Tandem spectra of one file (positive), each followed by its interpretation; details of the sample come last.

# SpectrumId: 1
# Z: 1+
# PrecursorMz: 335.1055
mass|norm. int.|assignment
91.0540|33|C7H7+ benzyl/tropylium
116.0707|30|C5H10NO2+
128.0528|18|C6H10NS+
160.0429|114|C6H10NO2S+
174.0585|16|
176.0707|78|C10H10NO2+
189.0697|19|
202.0325|15|
203.0818|18|C11H11N2O2+
217.0645|450|C8H13N2O3S+
220.0430|114|C11H10NO2S+
289.1008|41|C15H17N2O2S+
317.0957|59|C16H17N2O3S+
335.1065|1000|C16H19N2O4S+ (precursor)
-> Putatively Penicillin G (C16H18N2O4S, [M+H]+): CC1(C)SC2C(N=C(O)Cc3ccccc3)C(=O)N2C1C(=O)O. (Organic acids and derivatives / Carboxylic acids and derivatives). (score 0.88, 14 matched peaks). It comes off at 164 s.

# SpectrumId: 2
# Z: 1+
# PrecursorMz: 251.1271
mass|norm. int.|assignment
123.0806|98|C8H11O+
125.0598|36|C7H9O2+
147.1169|27|C11H15+
149.0599|404|C9H9O2+
159.1173|25|C12H15+
167.1070|36|
187.1485|33|
191.1437|32|
193.0838|179|
205.1226|688|C13H17O2+
209.1174|32|C12H17O3+
233.1175|1000|C14H17O3+
233.1502|37|
251.1261|738|C14H19O4+ (precursor)
-> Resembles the [M+H]+ spectrum of Terrecyclic Acid (C=C1C(=O)CC2C3CCC(C(=O)O)C12CC3(C)C, m/z 249.1485); the precursor differs by +O -CH2. Formula C14H18O4, [M+H]+. The scaffold is a hypothesis. It comes off at 249 s.

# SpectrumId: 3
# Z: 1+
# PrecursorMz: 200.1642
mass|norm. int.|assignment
91.0540|21|
95.0854|86|C7H11+
105.0700|27|
107.0855|37|
121.1012|40|
123.1171|37|
137.1327|245|C10H17+
147.1170|284|C11H15+
155.1434|79|C10H19O+
165.1276|171|C11H17O+
182.1541|78|C11H20NO+
183.1381|1000|C11H19O2+
200.1648|774|C11H22NO2+ (precursor)
-> Ion formula C11H22NO2+; adduct and structure open. Confidence 0.97. It comes off at 295 s.

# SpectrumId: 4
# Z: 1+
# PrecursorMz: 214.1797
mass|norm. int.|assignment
95.0854|305|C7H11+
109.1011|110|C8H13+
119.0855|43|C9H11+
121.1012|91|C9H13+
133.1013|46|C10H13+
141.0005|43|
151.1483|307|C11H19+
158.0271|42|
161.1326|361|C12H17+
169.1589|113|C11H21O+
179.1432|167|C12H19O+
196.1699|107|C12H22NO+
197.1537|1000|C12H21O2+
214.1802|502|C12H24NO2+ (precursor)
-> Ion formula C12H24NO2+; adduct and structure open. Confidence 0.99. It comes off at 332 s.

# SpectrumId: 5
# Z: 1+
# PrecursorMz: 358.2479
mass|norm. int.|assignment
218.1291|28|
257.1653|25|
275.1757|320|C16H23N2O2+
302.1865|1000|C17H24N3O2+
343.2259|74|
358.2495|314|C21H32N3O2+ (precursor)
-> Likely formula C21H31N3O2 ([M+H]+, ion C21H32N3O2+). Confidence 0.97. It comes off at 453 s.

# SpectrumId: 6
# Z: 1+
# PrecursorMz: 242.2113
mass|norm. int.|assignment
95.0853|133|C7H11+
97.1010|130|C7H13+
99.0803|129|C6H11O+
109.1011|222|C8H13+
123.1168|212|C9H15+
133.1014|92|C10H13+
179.1795|246|C13H23+
189.1640|580|C14H21+
197.1903|128|C13H25O+
207.1746|566|C14H23O+
214.2163|65|C13H28NO+
224.2008|116|C14H26NO+
225.1851|1000|C14H25O2+
242.2123|597|C14H28NO2+ (precursor)
-> Ion formula C14H28NO2+; adduct and structure open. Confidence 0.99. It comes off at 491 s.

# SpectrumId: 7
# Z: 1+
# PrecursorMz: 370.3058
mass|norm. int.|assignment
238.1945|46|
253.3026|49|
269.0886|50|
294.3423|65|
312.3887|151|
314.1477|48|
324.3388|58|
325.2812|43|
328.9770|269|
332.2916|118|C17H38N3O3+
334.2852|1000|C20H36N3O+
335.3962|94|
352.2966|511|C20H38N3O2+
353.2864|376|
-> Ion formula C20H40N3O3+; adduct and structure open. Confidence 0.92. It comes off at 509 s.

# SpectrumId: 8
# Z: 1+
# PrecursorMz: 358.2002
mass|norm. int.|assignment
135.0806|61|C9H11O+
161.0963|177|C11H13O+
191.1069|1000|C12H15O2+
247.1696|24|
281.1536|28|
302.1867|48|
-> Ion formula C21H28NO4+; adduct and structure open. Likely class: Benzene and substituted derivatives. Confidence 1.00. It comes off at 563 s.

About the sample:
Organism: Homo sapiens
Mass spectrometer: LTQ Orbitrap Velos
Sample metadata: material: Calu-3 2B4 cells; time: 12 hours; treatment: MERS-CoV delta4b mutant infection; method: lipidomics, positive mode
Project: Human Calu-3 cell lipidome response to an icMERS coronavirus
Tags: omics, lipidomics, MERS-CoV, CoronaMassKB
